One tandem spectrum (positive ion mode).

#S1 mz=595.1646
85.027[62]
133.090[59]
172.123[64]
228.114[61]
229.117[63]
239.132[65]
268.183[78]
283.169[74] C19H23O2+
287.056[999] C15H11O6+
288.057[183]
289.824[73]
300.165[63]
301.047[65]
368.109[62]
393.028[69]
405.059[61]
411.958[71]
412.999[70] C15H9O14+ loss of C12H22O
419.517[62]
429.017[87]
446.008[65]
485.059[87] C19H17O15+ loss of C8H14
-> Ion formula C27H31O15+; adduct and structure open. Likely class: Flavonoids. It comes off at 3.8 min.

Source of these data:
Species named by the depositors: Homo sapiens
Acquired on: maXis
Material: fermented food
Food sample: FF6
Dataset: CF Sputum vs. Food
Accession: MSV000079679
